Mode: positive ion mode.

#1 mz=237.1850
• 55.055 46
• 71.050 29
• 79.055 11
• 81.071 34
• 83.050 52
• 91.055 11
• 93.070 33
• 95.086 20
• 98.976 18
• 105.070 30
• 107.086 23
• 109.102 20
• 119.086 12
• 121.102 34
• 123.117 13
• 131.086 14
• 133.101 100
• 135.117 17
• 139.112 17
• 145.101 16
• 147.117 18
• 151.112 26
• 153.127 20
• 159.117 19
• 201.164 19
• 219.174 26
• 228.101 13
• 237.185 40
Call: Composition C15H25O2+; not identified further. Estimated probability 1.00. Energy setting: 27.5.
Peak formulas, by exact mass: 55.055 = C4H7+; 71.050 = C4H7O+; 79.055 = C6H7+; 81.071 = C6H9+; 83.050 = C5H7O+; 91.055 = C7H7+; 93.070 = C7H9+; 95.086 = C7H11+; 105.070 = C8H9+; 107.086 = C8H11+; 109.102 = C8H13+; 119.086 = C9H11+; 121.102 = C9H13+; 123.117 = C9H15+; 133.101 = C10H13+; 135.117 = C10H15+; 139.112 = C9H15O+ loss of C6H10O; 147.117 = C11H15+ loss of C4H10O2; 151.112 = C10H15O+ loss of C5H10O; 153.127 = C10H17O+ loss of C5H8O; 159.117 = C12H15+ loss of C3H10O2; 201.164 = C15H21+ loss of 2 H2O; 219.174 = C15H23O+ loss of H2O; 237.185 = C15H25O2+ (precursor)

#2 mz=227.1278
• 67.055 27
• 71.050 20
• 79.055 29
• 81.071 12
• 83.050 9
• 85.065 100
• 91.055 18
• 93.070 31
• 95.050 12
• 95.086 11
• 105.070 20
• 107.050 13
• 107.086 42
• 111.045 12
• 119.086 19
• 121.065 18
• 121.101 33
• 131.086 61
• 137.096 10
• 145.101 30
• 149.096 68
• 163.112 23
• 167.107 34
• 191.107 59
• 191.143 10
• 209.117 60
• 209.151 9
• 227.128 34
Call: Tentative: 12-hydroxyjasmonic acid (C12H18O4, [M+H]+), O=C(O)CC1CCC(=O)C1CC=CCCO, or a close isomer. Energy setting: 27.5.
Peak formulas, by exact mass: 79.055 = C6H7+; 81.071 = C6H9+; 83.050 = C5H7O+; 85.065 = C5H9O+; 91.055 = C7H7+; 93.070 = C7H9+; 95.050 = C6H7O+; 105.070 = C8H9+; 107.050 = C7H7O+; 107.086 = C8H11+; 111.045 = C6H7O2+; 119.086 = C9H11+; 121.065 = C8H9O+; 121.101 = C9H13+; 131.086 = C10H11+ loss of C2H8O4; 137.096 = C9H13O+ loss of C3H6O3; 145.101 = C11H13+ loss of CH6O4; 149.096 = C10H13O+ loss of C2H6O3; 163.112 = C11H15O+ loss of CH2O2 + H2O; 167.107 = C10H15O2+ loss of C2H4O2; 191.107 = C12H15O2+ loss of 2 H2O; 209.117 = C12H17O3+ loss of H2O; 227.128 = C12H19O4+ (precursor)

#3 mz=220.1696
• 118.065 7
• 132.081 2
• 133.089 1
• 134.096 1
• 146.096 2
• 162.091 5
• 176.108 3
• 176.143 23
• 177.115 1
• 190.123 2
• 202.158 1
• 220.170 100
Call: Ion C14H22NO+, likely [M+H]+ of C14H21NO; structure open. Estimated probability 0.98. Energy setting: 27.5.
Possible structures for C14H21NO [M+H]+ (probability): 0.14 4-(4-butylphenyl)morpholine, CCCCc1ccc(N2CCOCC2)cc1; 0.05 4-[4-(2-methylpropyl)phenyl]morpholine, CC(C)Cc1ccc(N2CCOCC2)cc1; 0.04 4-[3-(2-methylpropyl)phenyl]morpholine, CC(C)Cc1cccc(N2CCOCC2)c1; 0.77 something else
Peak formulas, by exact mass: 118.065 = C8H8N+; 132.081 = C9H10N+ loss of C5H12O; 146.096 = C10H12N+ loss of C4H10O; 162.091 = C10H12NO+ loss of C4H10; 176.108 = C11H14NO+ loss of C3H8; 176.143 = C12H18N+ loss of C2H4O; 190.123 = C12H16NO+ loss of C2H6; 220.170 = C14H22NO+ (precursor)

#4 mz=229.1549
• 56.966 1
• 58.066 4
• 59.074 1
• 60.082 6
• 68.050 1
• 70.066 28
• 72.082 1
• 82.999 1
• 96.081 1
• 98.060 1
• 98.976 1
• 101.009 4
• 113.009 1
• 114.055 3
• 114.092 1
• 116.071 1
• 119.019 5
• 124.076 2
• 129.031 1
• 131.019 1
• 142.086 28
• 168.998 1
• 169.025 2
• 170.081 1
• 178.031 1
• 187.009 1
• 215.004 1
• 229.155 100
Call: Composition C11H21N2O3+; not identified further. Class: Carboxylic acids and derivatives. Estimated probability 1.00. Energy setting: 27.5.
Possible structures for C11H20N2O3 [M]+ (probability): 0.30 Tmap, CC(C(=O)N1CCCC1C(=O)[O-])[N+](C)(C)C; 0.70 something else
Peak formulas, by exact mass: 58.066 = C3H8N+; 60.082 = C3H10N+; 70.066 = C4H8N+; 114.055 = C5H8NO2+; 114.092 = C6H12NO+; 124.076 = C7H10NO+; 142.086 = C7H12NO2+ loss of C4H9NO; 170.081 = C8H12NO3+ loss of C3H9N; 229.155 = C11H21N2O3+ (precursor)

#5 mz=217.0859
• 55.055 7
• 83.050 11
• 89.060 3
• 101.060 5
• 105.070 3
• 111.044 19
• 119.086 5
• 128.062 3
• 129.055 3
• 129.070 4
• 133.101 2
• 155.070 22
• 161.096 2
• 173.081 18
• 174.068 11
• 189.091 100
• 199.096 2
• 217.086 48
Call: Composition C13H13O3+; not identified further. Estimated probability 0.99. Energy setting: 27.5.
Peak formulas, by exact mass: 55.055 = C4H7+; 83.050 = C5H7O+; 101.060 = C5H9O2+; 111.044 = C6H7O2+; 119.086 = C9H11+ loss of C4H2O3; 129.070 = C10H9+ loss of C3H4O3; 174.068 = C11H10O2+•; 189.091 = C12H13O2+ loss of CO; 217.086 = C13H13O3+ (precursor)

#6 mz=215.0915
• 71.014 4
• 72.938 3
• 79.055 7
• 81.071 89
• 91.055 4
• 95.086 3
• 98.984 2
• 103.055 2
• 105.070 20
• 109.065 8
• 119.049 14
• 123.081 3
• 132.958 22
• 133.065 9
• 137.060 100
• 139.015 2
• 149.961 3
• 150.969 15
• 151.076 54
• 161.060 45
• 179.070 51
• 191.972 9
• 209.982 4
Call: Ion C10H15O5+, likely [M+H]+ of C10H14O5; structure open. Estimated probability 0.91. Energy setting: 27.5.
Peak formulas, by exact mass: 71.014 = C3H3O2+; 79.055 = C6H7+; 81.071 = C6H9+; 91.055 = C7H7+; 105.070 = C8H9+; 109.065 = C7H9O+; 119.049 = C8H7O+ loss of C2H8O4; 133.065 = C9H9O+ loss of CH6O4; 137.060 = C8H9O2+ loss of C2H6O3; 151.076 = C9H11O2+ loss of CH2O2 + H2O; 161.060 = C10H9O2+ loss of 3 H2O; 179.070 = C10H11O3+ loss of 2 H2O

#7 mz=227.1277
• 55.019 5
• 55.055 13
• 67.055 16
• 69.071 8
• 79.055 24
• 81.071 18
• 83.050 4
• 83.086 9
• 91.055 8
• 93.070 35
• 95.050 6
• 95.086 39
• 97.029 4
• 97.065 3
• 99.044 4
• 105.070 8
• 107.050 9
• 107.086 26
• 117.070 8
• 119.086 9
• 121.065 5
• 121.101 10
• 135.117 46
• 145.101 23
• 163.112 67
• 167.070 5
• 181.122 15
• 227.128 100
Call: Level 3: related to the [M+H]+ ion of Dihydroactinidiolide, CC1(C)CCCC2(C)OC(=O)C=C12, with +CH2O2 (+46.0055 Da). So [M+H]+ of C12H18O4. Treat the relationship as a lead only. Energy setting: 27.5.
Peak formulas, by exact mass: 55.019 = C3H3O+; 55.055 = C4H7+; 67.055 = C5H7+; 69.071 = C5H9+; 79.055 = C6H7+; 81.071 = C6H9+; 83.050 = C5H7O+; 91.055 = C7H7+; 93.070 = C7H9+; 95.050 = C6H7O+; 95.086 = C7H11+; 97.065 = C6H9O+; 99.044 = C5H7O2+; 105.070 = C8H9+; 107.050 = C7H7O+; 107.086 = C8H11+; 117.070 = C9H9+; 119.086 = C9H11+; 121.065 = C8H9O+; 121.101 = C9H13+; 135.117 = C10H15+ loss of C2H4O4; 145.101 = C11H13+ loss of CH6O4; 163.112 = C11H15O+ loss of CH2O2 + H2O; 167.070 = C9H11O3+ loss of C3H8O; 181.122 = C11H17O2+ loss of CH2O2; 227.128 = C12H19O4+ (precursor)

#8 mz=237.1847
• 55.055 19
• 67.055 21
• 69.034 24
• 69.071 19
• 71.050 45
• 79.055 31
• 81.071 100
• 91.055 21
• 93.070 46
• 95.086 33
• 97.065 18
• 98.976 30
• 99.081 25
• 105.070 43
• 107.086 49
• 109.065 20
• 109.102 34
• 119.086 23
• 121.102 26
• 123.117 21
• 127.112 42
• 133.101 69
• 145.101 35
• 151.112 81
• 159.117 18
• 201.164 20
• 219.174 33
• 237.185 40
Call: Composition C15H25O2+; not identified further. Estimated probability 1.00. Energy setting: 27.5.
Peak formulas, by exact mass: 55.055 = C4H7+; 67.055 = C5H7+; 69.034 = C4H5O+; 69.071 = C5H9+; 71.050 = C4H7O+; 79.055 = C6H7+; 81.071 = C6H9+; 91.055 = C7H7+; 93.070 = C7H9+; 95.086 = C7H11+; 97.065 = C6H9O+; 99.081 = C6H11O+; 105.070 = C8H9+; 107.086 = C8H11+; 109.065 = C7H9O+; 109.102 = C8H13+; 119.086 = C9H11+; 121.102 = C9H13+; 123.117 = C9H15+; 127.112 = C8H15O+; 133.101 = C10H13+; 151.112 = C10H15O+ loss of C5H10O; 159.117 = C12H15+ loss of C3H10O2; 201.164 = C15H21+ loss of 2 H2O; 219.174 = C15H23O+ loss of H2O; 237.185 = C15H25O2+ (precursor)

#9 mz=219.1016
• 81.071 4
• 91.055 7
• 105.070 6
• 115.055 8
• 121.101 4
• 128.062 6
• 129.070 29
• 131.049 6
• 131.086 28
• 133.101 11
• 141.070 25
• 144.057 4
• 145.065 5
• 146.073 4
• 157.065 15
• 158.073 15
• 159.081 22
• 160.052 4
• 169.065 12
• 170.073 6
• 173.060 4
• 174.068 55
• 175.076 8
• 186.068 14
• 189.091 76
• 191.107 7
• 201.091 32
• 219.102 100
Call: Composition C13H15O3+; not identified further. Estimated probability 1.00. Energy setting: 27.5.
Peak formulas, by exact mass: 81.071 = C6H9+; 91.055 = C7H7+; 105.070 = C8H9+; 115.055 = C9H7+; 121.101 = C9H13+ loss of C4H2O3; 129.070 = C10H9+ loss of C3H6O3; 131.049 = C9H7O+ loss of C4H8O2; 131.086 = C10H11+ loss of C3H4O3; 133.101 = C10H13+ loss of C3H2O3; 141.070 = C11H9+ loss of C2H6O3; 145.065 = C10H9O+ loss of C3H6O2; 157.065 = C11H9O+ loss of C2H6O2; 158.073 = C11H10O+•; 159.081 = C11H11O+ loss of C2H4O2; 169.065 = C12H9O+ loss of CH6O2; 173.060 = C11H9O2+ loss of C2H6O; 174.068 = C11H10O2+•; 175.076 = C11H11O2+ loss of C2H4O; 186.068 = C12H10O2+•; 189.091 = C12H13O2+ loss of CH2O; 191.107 = C12H15O2+ loss of CO; 201.091 = C13H13O2+ loss of H2O; 219.102 = C13H15O3+ (precursor)

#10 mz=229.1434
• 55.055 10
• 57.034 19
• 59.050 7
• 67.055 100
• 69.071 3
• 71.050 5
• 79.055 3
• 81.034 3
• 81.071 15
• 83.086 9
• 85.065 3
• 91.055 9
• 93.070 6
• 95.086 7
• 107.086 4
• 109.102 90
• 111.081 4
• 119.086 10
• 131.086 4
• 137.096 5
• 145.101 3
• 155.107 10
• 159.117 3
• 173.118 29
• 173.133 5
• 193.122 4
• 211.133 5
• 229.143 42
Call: Ion C12H21O4+, likely [M+H]+ of C12H20O4; structure open. Estimated probability 0.94. Energy setting: 27.5.
Peak formulas, by exact mass: 55.055 = C4H7+; 57.034 = C3H5O+; 59.050 = C3H7O+; 67.055 = C5H7+; 71.050 = C4H7O+; 81.071 = C6H9+; 83.086 = C6H11+; 91.055 = C7H7+; 93.070 = C7H9+; 95.086 = C7H11+; 107.086 = C8H11+; 109.102 = C8H13+; 111.081 = C7H11O+; 119.086 = C9H11+; 137.096 = C9H13O+ loss of C3H8O3; 155.107 = C9H15O2+ loss of C3H6O2; 173.118 = C9H17O3+ loss of C3H4O; 211.133 = C12H19O3+ loss of H2O; 229.143 = C12H21O4+ (precursor)

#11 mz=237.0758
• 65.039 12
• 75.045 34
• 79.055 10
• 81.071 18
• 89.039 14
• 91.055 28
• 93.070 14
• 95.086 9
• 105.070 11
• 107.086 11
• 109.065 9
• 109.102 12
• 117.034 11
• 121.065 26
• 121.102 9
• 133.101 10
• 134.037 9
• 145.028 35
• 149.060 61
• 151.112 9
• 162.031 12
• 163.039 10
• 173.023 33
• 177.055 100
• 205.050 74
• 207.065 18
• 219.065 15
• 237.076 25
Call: Composition C12H13O5+; not identified further. Estimated probability 0.99. Energy setting: 27.5.
Possible structures for C12H12O5 [M+H]+ (probability): 0.05 2-(dimethoxymethyl)-5-hydroxy-1-benzofuran-3-carbaldehyde, COC(OC)c1oc2ccc(O)cc2c1C=O; 0.04 2,2,5-trimethoxyindene-1,3-dione, COc1ccc2c(c1)C(=O)C(OC)(OC)C2=O; 0.04 C=C1C(=C)C2OC1C(C(=O)OC)=C2C(=O)OC; 0.03 COC1=C(OC)C2OC1C1C(=O)C=CC(=O)C21; 0.84 something else
Peak formulas, by exact mass: 65.039 = C5H5+; 75.045 = C3H7O2+; 79.055 = C6H7+; 81.071 = C6H9+; 89.039 = C7H5+; 91.055 = C7H7+; 93.070 = C7H9+; 105.070 = C8H9+; 107.086 = C8H11+; 109.065 = C7H9O+; 117.034 = C8H5O+; 121.065 = C8H9O+; 121.102 = C9H13+; 145.028 = C9H5O2+ loss of C3H8O3; 149.060 = C9H9O2+ loss of C3H4O3; 162.031 = C9H6O3+•; 163.039 = C9H7O3+ loss of C3H6O2; 177.055 = C10H9O3+ loss of C2H4O2; 205.050 = C11H9O4+ loss of CH4O; 207.065 = C11H11O4+ loss of CH2O; 219.065 = C12H11O4+ loss of H2O; 237.076 = C12H13O5+ (precursor)

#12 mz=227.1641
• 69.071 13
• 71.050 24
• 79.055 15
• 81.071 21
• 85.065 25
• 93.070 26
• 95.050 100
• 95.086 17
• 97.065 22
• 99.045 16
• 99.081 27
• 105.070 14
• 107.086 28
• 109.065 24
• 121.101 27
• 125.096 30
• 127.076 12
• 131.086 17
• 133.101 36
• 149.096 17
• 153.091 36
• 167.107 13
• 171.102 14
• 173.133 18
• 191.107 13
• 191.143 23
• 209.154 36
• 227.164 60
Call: Ion C13H23O3+, likely [M+H]+ of C13H22O3; structure open. Estimated probability 0.92. Energy setting: 27.5.
Peak formulas, by exact mass: 69.071 = C5H9+; 71.050 = C4H7O+; 79.055 = C6H7+; 81.071 = C6H9+; 85.065 = C5H9O+; 93.070 = C7H9+; 95.050 = C6H7O+; 95.086 = C7H11+; 97.065 = C6H9O+; 99.045 = C5H7O2+; 99.081 = C6H11O+; 105.070 = C8H9+; 107.086 = C8H11+; 109.065 = C7H9O+; 121.101 = C9H13+; 125.096 = C8H13O+; 127.076 = C7H11O2+; 131.086 = C10H11+ loss of C3H12O3; 133.101 = C10H13+ loss of C3H10O3; 149.096 = C10H13O+ loss of C3H10O2; 153.091 = C9H13O2+ loss of C4H10O; 167.107 = C10H15O2+ loss of C3H8O; 171.102 = C9H15O3+ loss of C4H8; 173.133 = C13H17+ loss of 3 H2O; 191.143 = C13H19O+ loss of 2 H2O; 209.154 = C13H21O2+ loss of H2O; 227.164 = C13H23O3+ (precursor)

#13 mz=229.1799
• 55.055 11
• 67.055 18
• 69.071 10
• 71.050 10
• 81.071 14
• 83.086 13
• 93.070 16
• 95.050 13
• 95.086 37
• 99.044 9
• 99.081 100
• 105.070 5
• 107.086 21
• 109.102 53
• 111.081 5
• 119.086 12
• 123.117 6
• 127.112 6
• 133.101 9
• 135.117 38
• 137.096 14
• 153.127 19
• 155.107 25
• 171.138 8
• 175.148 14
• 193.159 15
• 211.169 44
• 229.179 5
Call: Ion C13H25O3+, likely [M+H]+ of C13H24O3; structure open. Estimated probability 0.96. Energy setting: 27.5.
Peak formulas, by exact mass: 55.055 = C4H7+; 67.055 = C5H7+; 69.071 = C5H9+; 71.050 = C4H7O+; 81.071 = C6H9+; 83.086 = C6H11+; 93.070 = C7H9+; 95.050 = C6H7O+; 95.086 = C7H11+; 99.044 = C5H7O2+; 99.081 = C6H11O+; 105.070 = C8H9+; 107.086 = C8H11+; 109.102 = C8H13+; 111.081 = C7H11O+; 119.086 = C9H11+; 123.117 = C9H15+; 127.112 = C8H15O+; 133.101 = C10H13+ loss of C3H12O3; 135.117 = C10H15+ loss of C3H10O3; 153.127 = C10H17O+ loss of C3H8O2; 155.107 = C9H15O2+ loss of C4H10O; 171.138 = C10H19O2+ loss of C3H6O; 175.148 = C13H19+ loss of 3 H2O; 193.159 = C13H21O+ loss of 2 H2O; 211.169 = C13H23O2+ loss of H2O; 229.179 = C13H25O3+ (precursor)

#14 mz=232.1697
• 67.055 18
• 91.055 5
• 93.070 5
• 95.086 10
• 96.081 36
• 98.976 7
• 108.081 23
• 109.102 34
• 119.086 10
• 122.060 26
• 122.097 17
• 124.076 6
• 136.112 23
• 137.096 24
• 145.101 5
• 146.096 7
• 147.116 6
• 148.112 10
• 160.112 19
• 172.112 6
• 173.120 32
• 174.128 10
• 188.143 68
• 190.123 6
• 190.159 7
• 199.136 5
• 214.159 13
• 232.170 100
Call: Composition C15H22NO+; not identified further. Estimated probability 0.93. Energy setting: 27.5.
Peak formulas, by exact mass: 67.055 = C5H7+; 91.055 = C7H7+; 93.070 = C7H9+; 95.086 = C7H11+; 96.081 = C6H10N+; 108.081 = C7H10N+; 109.102 = C8H13+; 119.086 = C9H11+; 122.060 = C7H8NO+; 122.097 = C8H12N+; 124.076 = C7H10NO+; 136.112 = C9H14N+ loss of C6H8O; 137.096 = C9H13O+ loss of C6H9N; 145.101 = C11H13+ loss of C4H9NO; 146.096 = C10H12N+ loss of C5H10O; 147.116 = C11H15+ loss of C4H7NO; 148.112 = C10H14N+ loss of C5H8O; 160.112 = C11H14N+ loss of C4H8O; 172.112 = C12H14N+ loss of C3H8O; 173.120 = C12H15N+•; 174.128 = C12H16N+ loss of C3H6O; 188.143 = C13H18N+ loss of C2H4O; 190.123 = C12H16NO+ loss of C3H6; 190.159 = C13H20N+ loss of C2H2O; 214.159 = C15H20N+ loss of H2O; 232.170 = C15H22NO+ (precursor)

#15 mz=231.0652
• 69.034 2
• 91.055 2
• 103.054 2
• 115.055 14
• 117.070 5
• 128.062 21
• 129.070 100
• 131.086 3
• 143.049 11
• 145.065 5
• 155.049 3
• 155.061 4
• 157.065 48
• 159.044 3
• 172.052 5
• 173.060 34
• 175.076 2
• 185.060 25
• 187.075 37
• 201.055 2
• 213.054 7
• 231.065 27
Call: Composition C13H11O4+; not identified further. Estimated probability 1.00. Energy setting: 27.5.
Possible structures (probability): 0.27 O=C1OCC2C1Cc1cc3c(cc1C2O)OCO3 as [M+H-H2O]+; 0.07 O=C1OCC2Cc3cc4c(cc3C=C12)OCO4 as [M+H]+ (in silico); 0.66 something else
Peak formulas, by exact mass: 115.055 = C9H7+; 117.070 = C9H9+; 128.062 = C10H8+•; 129.070 = C10H9+; 143.049 = C10H7O+ loss of C3H4O3; 145.065 = C10H9O+ loss of C3H2O3; 157.065 = C11H9O+ loss of C2H2O3; 173.060 = C11H9O2+ loss of C2H2O2; 185.060 = C12H9O2+ loss of CH2O2; 187.075 = C12H11O2+ loss of CO2; 213.054 = C13H9O3+ loss of H2O; 231.065 = C13H11O4+ (precursor)

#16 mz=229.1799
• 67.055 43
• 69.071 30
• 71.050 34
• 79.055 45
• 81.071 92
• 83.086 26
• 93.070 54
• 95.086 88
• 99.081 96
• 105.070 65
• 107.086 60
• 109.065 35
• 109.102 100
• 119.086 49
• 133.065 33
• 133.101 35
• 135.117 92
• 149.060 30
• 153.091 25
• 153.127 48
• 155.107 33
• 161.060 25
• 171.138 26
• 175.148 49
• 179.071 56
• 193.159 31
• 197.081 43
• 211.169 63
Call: Ion C13H25O3+, likely [M+H]+ of C13H24O3; structure open. Estimated probability 0.92. Energy setting: 27.5.
Peak formulas, by exact mass: 67.055 = C5H7+; 69.071 = C5H9+; 71.050 = C4H7O+; 79.055 = C6H7+; 81.071 = C6H9+; 83.086 = C6H11+; 93.070 = C7H9+; 95.086 = C7H11+; 99.081 = C6H11O+; 105.070 = C8H9+; 107.086 = C8H11+; 109.065 = C7H9O+; 109.102 = C8H13+; 119.086 = C9H11+; 133.101 = C10H13+ loss of C3H12O3; 135.117 = C10H15+ loss of C3H10O3; 153.127 = C10H17O+ loss of C3H8O2; 155.107 = C9H15O2+ loss of C4H10O; 171.138 = C10H19O2+ loss of C3H6O; 175.148 = C13H19+ loss of 3 H2O; 193.159 = C13H21O+ loss of 2 H2O; 211.169 = C13H23O2+ loss of H2O

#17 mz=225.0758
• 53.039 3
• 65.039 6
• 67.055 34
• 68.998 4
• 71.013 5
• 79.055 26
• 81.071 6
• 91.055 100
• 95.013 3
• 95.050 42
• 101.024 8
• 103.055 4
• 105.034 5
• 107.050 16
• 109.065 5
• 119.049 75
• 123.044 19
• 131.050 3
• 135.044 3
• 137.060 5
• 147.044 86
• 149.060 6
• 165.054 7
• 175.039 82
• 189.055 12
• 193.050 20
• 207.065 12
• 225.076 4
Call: Composition C11H13O5+; not identified further. Estimated probability 1.00. Energy setting: 27.5.
Peak formulas, by exact mass: 65.039 = C5H5+; 67.055 = C5H7+; 68.998 = C3HO2+; 71.013 = C3H3O2+; 79.055 = C6H7+; 81.071 = C6H9+; 91.055 = C7H7+; 95.050 = C6H7O+; 101.024 = C4H5O3+; 105.034 = C7H5O+; 107.050 = C7H7O+; 109.065 = C7H9O+; 119.049 = C8H7O+; 123.044 = C7H7O2+; 137.060 = C8H9O2+ loss of C3H4O3; 147.044 = C9H7O2+ loss of C2H6O3; 149.060 = C9H9O2+ loss of C2H4O3; 165.054 = C9H9O3+ loss of C2H4O2; 175.039 = C10H7O3+ loss of CH6O2; 189.055 = C11H9O3+ loss of 2 H2O; 193.050 = C10H9O4+ loss of CH4O; 207.065 = C11H11O4+ loss of H2O; 225.076 = C11H13O5+ (precursor)

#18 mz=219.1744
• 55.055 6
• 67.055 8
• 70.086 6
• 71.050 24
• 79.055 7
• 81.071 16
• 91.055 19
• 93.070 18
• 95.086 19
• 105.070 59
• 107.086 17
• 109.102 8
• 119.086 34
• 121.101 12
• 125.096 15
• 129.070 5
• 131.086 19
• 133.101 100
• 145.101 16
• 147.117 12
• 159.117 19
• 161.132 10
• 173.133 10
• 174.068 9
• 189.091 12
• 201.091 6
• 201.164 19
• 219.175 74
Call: Composition C15H23O+; not identified further. Estimated probability 1.00. Energy setting: 27.5.
Peak formulas, by exact mass: 55.055 = C4H7+; 67.055 = C5H7+; 71.050 = C4H7O+; 79.055 = C6H7+; 81.071 = C6H9+; 91.055 = C7H7+; 93.070 = C7H9+; 95.086 = C7H11+; 105.070 = C8H9+; 107.086 = C8H11+; 109.102 = C8H13+; 119.086 = C9H11+; 121.101 = C9H13+ loss of C6H10O; 125.096 = C8H13O+ loss of C7H10; 131.086 = C10H11+ loss of C5H12O; 133.101 = C10H13+ loss of C5H10O; 145.101 = C11H13+ loss of C4H10O; 147.117 = C11H15+ loss of C4H8O; 159.117 = C12H15+ loss of C3H8O; 161.132 = C12H17+ loss of C3H6O; 173.133 = C13H17+ loss of C2H6O; 201.164 = C15H21+ loss of H2O; 219.175 = C15H23O+ (precursor)

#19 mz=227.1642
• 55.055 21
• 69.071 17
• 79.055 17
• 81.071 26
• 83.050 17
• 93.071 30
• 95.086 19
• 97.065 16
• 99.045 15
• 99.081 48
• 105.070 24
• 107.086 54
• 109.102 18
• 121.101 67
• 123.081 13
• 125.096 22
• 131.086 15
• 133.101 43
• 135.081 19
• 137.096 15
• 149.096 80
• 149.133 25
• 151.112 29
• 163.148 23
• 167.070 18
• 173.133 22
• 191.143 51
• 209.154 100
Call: Composition C13H23O3+; not identified further. Estimated probability 1.00. Energy setting: 27.5.
Peak formulas, by exact mass: 55.055 = C4H7+; 69.071 = C5H9+; 79.055 = C6H7+; 81.071 = C6H9+; 83.050 = C5H7O+; 93.071 = C7H9+; 95.086 = C7H11+; 97.065 = C6H9O+; 99.045 = C5H7O2+; 99.081 = C6H11O+; 105.070 = C8H9+; 107.086 = C8H11+; 109.102 = C8H13+; 121.101 = C9H13+; 123.081 = C8H11O+; 125.096 = C8H13O+; 131.086 = C10H11+ loss of C3H12O3; 133.101 = C10H13+ loss of C3H10O3; 137.096 = C9H13O+ loss of C4H10O2; 149.096 = C10H13O+ loss of C3H10O2; 149.133 = C11H17+ loss of C2H6O3; 151.112 = C10H15O+ loss of C3H8O2; 163.148 = C12H19+ loss of CH2O2 + H2O; 173.133 = C13H17+ loss of 3 H2O; 191.143 = C13H19O+ loss of 2 H2O; 209.154 = C13H21O2+ loss of H2O

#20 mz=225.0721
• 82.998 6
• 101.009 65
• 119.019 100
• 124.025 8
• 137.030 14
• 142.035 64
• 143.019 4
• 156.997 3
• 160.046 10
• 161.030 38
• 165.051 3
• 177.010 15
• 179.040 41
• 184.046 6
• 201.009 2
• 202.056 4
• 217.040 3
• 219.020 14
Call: No confident match or formula. Energy setting: 27.5.

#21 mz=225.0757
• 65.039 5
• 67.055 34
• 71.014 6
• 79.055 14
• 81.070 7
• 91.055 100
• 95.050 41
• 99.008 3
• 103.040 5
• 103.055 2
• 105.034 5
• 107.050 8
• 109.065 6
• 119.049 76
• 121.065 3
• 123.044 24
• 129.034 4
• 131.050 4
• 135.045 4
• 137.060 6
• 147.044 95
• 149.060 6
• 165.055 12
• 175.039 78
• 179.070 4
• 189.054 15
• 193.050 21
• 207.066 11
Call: Composition C11H13O5+; not identified further. Estimated probability 1.00. Energy setting: 27.5.
Peak formulas, by exact mass: 65.039 = C5H5+; 67.055 = C5H7+; 71.014 = C3H3O2+; 79.055 = C6H7+; 81.070 = C6H9+; 91.055 = C7H7+; 95.050 = C6H7O+; 103.040 = C4H7O3+; 105.034 = C7H5O+; 107.050 = C7H7O+; 109.065 = C7H9O+; 119.049 = C8H7O+; 123.044 = C7H7O2+; 129.034 = C9H5O+ loss of C2H8O4; 135.045 = C8H7O2+ loss of C3H6O3; 137.060 = C8H9O2+ loss of C3H4O3; 147.044 = C9H7O2+ loss of C2H6O3; 149.060 = C9H9O2+ loss of C2H4O3; 165.055 = C9H9O3+ loss of C2H4O2; 175.039 = C10H7O3+ loss of CH6O2; 189.054 = C11H9O3+ loss of 2 H2O; 193.050 = C10H9O4+ loss of CH4O; 207.066 = C11H11O4+ loss of H2O

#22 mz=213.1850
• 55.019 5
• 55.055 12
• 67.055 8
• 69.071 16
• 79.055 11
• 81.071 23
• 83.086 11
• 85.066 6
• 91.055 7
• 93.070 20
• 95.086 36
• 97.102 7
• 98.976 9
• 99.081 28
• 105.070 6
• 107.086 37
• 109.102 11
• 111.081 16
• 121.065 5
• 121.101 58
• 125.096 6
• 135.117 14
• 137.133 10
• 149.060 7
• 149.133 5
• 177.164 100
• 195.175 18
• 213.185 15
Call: Composition C13H25O2+; not identified further. Estimated probability 1.00. Energy setting: 27.5.
Peak formulas, by exact mass: 55.019 = C3H3O+; 55.055 = C4H7+; 67.055 = C5H7+; 69.071 = C5H9+; 79.055 = C6H7+; 81.071 = C6H9+; 83.086 = C6H11+; 85.066 = C5H9O+; 91.055 = C7H7+; 93.070 = C7H9+; 95.086 = C7H11+; 97.102 = C7H13+; 99.081 = C6H11O+; 105.070 = C8H9+; 107.086 = C8H11+; 109.102 = C8H13+; 111.081 = C7H11O+; 125.096 = C8H13O+ loss of C5H12O; 135.117 = C10H15+ loss of C3H10O2; 137.133 = C10H17+ loss of C3H8O2; 149.133 = C11H17+ loss of C2H8O2; 177.164 = C13H21+ loss of 2 H2O; 195.175 = C13H23O+ loss of H2O; 213.185 = C13H25O2+ (precursor)

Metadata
Organism listed for the study: Gardenia jasminoides
Instrument: Q Exactive
Dataset: Reference metabolome of Gardenia jasminoides, several tissues, redundant spectra removed
